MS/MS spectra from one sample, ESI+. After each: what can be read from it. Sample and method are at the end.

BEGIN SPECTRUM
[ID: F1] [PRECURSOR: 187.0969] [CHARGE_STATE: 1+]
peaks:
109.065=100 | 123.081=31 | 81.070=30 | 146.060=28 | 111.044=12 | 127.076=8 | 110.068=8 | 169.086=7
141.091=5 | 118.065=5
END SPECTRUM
C9H15O4+; most likely C9H14O4 as [M+H]+. No structure assigned. (p = 0.93). RT 1.2 min.
Annotated peaks: m/z 81.070 C6H9+; m/z 109.065 C7H9O+; m/z 111.044 C6H7O2+; m/z 127.076 C7H11O2+; m/z 141.091 C8H13O2+; m/z 169.086 C9H13O3+

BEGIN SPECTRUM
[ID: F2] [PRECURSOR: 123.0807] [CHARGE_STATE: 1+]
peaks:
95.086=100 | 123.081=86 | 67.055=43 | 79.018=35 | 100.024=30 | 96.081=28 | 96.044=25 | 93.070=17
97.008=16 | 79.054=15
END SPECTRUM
The ion is C8H11O+. (p = 1.00). RT 0.9 min.
Annotated peaks: m/z 67.055 C5H7+; m/z 79.018 C5H3O+; m/z 79.054 C6H7+; m/z 93.070 C7H9+; m/z 95.086 C7H11+

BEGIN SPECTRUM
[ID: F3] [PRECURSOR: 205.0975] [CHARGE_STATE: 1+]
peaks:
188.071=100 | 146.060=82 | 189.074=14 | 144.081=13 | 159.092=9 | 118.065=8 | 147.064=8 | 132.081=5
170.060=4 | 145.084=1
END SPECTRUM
[M+H]+ of Tryptophan (C11H12N2O2); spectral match. C(c1c[nH]c2ccccc12)C(N)C(=O)O Could also be O=C(O)CNCc1c[nH]c2ccccc12. RT 1.0 min.
Annotated peaks: m/z 118.065 C8H8N+; m/z 132.081 C9H10N+; m/z 144.081 C10H10N+; m/z 146.060 C9H8NO+; m/z 159.092 C10H11N2+; m/z 170.060 C11H8NO+; m/z 188.071 C11H10NO2+

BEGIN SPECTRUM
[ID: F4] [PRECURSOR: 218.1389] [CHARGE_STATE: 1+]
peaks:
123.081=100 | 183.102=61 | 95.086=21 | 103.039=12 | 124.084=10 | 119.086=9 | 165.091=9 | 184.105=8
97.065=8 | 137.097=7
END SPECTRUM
C10H20NO4+; most likely C10H16O4 as [M+NH4]+. No structure assigned. (p = 0.99). RT 1.0 min.
Annotated peaks: m/z 95.086 C7H11+; m/z 97.065 C6H9O+; m/z 103.039 C4H7O3+; m/z 119.086 C9H11+; m/z 137.097 C9H13O+; m/z 165.091 C10H13O2+; m/z 183.102 C10H15O3+

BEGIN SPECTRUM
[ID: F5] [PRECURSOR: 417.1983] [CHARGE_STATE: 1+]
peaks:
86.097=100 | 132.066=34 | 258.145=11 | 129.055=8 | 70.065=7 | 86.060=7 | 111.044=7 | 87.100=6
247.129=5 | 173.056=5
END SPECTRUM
C17H29N4O8+; most likely C17H28N4O8 as [M+H]+. No structure assigned. (p = 0.97). RT 1.1 min.
Annotated peaks: m/z 70.065 C4H8N+; m/z 86.060 C4H8NO+; m/z 86.097 C5H12N+; m/z 111.044 C6H7O2+; m/z 129.055 C6H9O3+; m/z 132.066 C5H10NO3+; m/z 173.056 C6H9N2O4+; m/z 247.129 C10H19N2O5+; m/z 258.145 C11H20N3O4+
Candidates for C17H28N4O8 [M+H]+, with the chance of each: CCC(C)C(NC(=O)C(CC(=O)O)NC(=O)CN)C(=O)N1CC(O)CC1C(=O)O (in silico), p=15%; CC(C)CC(NC(=O)C(CC(=O)O)NC(=O)CN)C(=O)N1CC(O)CC1C(=O)O (in silico), p=4%; not listed, p=81%

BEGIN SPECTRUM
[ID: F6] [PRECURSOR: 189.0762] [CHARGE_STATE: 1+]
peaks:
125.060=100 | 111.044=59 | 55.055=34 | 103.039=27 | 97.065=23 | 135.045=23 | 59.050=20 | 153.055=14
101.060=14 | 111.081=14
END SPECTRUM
The ion is C8H13O5+. (p = 0.96). RT 0.9 min.
Annotated peaks: m/z 55.055 C4H7+; m/z 59.050 C3H7O+; m/z 97.065 C6H9O+; m/z 101.060 C5H9O2+; m/z 103.039 C4H7O3+; m/z 111.044 C6H7O2+; m/z 111.081 C7H11O+; m/z 125.060 C7H9O2+; m/z 135.045 C8H7O2+; m/z 153.055 C8H9O3+

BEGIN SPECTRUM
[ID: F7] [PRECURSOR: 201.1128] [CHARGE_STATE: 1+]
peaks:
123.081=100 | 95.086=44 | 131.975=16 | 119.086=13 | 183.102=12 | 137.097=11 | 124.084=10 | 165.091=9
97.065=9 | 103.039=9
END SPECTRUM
Best ion formula, uncertain: C10H17O4+. (p = 0.88). RT 0.9 min.
Annotated peaks: m/z 95.086 C7H11+; m/z 97.065 C6H9O+; m/z 103.039 C4H7O3+; m/z 119.086 C9H11+; m/z 137.097 C9H13O+; m/z 165.091 C10H13O2+; m/z 183.102 C10H15O3+

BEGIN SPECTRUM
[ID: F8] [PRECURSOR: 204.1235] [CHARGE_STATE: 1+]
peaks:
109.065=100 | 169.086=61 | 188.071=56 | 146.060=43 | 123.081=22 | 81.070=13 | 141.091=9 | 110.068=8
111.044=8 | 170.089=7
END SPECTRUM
C9H18NO4+; most likely C9H14O4 as [M+NH4]+. No structure assigned. (p = 0.99). RT 1.2 min.
Annotated peaks: m/z 81.070 C6H9+; m/z 109.065 C7H9O+; m/z 111.044 C6H7O2+; m/z 141.091 C8H13O2+; m/z 169.086 C9H13O3+

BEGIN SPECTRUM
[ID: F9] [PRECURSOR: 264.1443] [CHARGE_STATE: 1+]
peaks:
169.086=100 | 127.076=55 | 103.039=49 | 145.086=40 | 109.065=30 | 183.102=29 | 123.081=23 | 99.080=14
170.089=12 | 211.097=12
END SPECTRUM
C11H22NO6+; most likely C11H18O6 as [M+NH4]+. No structure assigned. (p = 0.96). RT 1.0 min.
Annotated peaks: m/z 99.080 C6H11O+; m/z 103.039 C4H7O3+; m/z 109.065 C7H9O+; m/z 127.076 C7H11O2+; m/z 145.086 C7H13O3+; m/z 169.086 C9H13O3+; m/z 183.102 C10H15O3+; m/z 211.097 C11H15O4+

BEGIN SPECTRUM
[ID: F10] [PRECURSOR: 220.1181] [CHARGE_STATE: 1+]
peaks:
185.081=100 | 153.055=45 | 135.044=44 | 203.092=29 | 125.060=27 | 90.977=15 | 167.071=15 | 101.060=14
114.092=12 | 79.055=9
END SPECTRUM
C9H18NO5+; most likely C9H14O5 as [M+NH4]+. No structure assigned. (p = 0.99). RT 1.1 min.
Annotated peaks: m/z 79.055 C6H7+; m/z 101.060 C5H9O2+; m/z 125.060 C7H9O2+; m/z 135.044 C8H7O2+; m/z 153.055 C8H9O3+; m/z 167.071 C9H11O3+; m/z 185.081 C9H13O4+; m/z 203.092 C9H15O5+

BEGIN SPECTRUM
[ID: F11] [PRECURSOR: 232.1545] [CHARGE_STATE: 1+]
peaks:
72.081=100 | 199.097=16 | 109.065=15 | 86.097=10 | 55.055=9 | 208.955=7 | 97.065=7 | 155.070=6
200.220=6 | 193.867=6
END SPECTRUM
The ion is C11H22NO4+. (p = 1.00). RT 1.1 min.
Annotated peaks: m/z 55.055 C4H7+; m/z 72.081 C4H10N+; m/z 86.097 C5H12N+; m/z 97.065 C6H9O+; m/z 109.065 C7H9O+; m/z 155.070 C8H11O3+

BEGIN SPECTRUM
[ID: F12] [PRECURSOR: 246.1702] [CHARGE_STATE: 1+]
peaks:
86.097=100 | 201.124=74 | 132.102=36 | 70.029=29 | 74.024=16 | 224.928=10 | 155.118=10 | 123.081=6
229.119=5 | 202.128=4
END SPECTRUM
The ion is C12H24NO4+. (p = 0.99). RT 0.9 min.
Annotated peaks: m/z 70.029 C3H4NO+; m/z 74.024 C2H4NO2+; m/z 86.097 C5H12N+; m/z 132.102 C6H14NO2+

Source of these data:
Species: Mus musculus
MS platform: Q Exactive
Preparation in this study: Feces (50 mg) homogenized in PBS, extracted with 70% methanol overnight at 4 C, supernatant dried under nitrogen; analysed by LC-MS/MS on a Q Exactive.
Run details: treatment: mono-colonized with Enterococcus faecalis; material: feces
Study: Mono-Colonized GF Reporter Mice
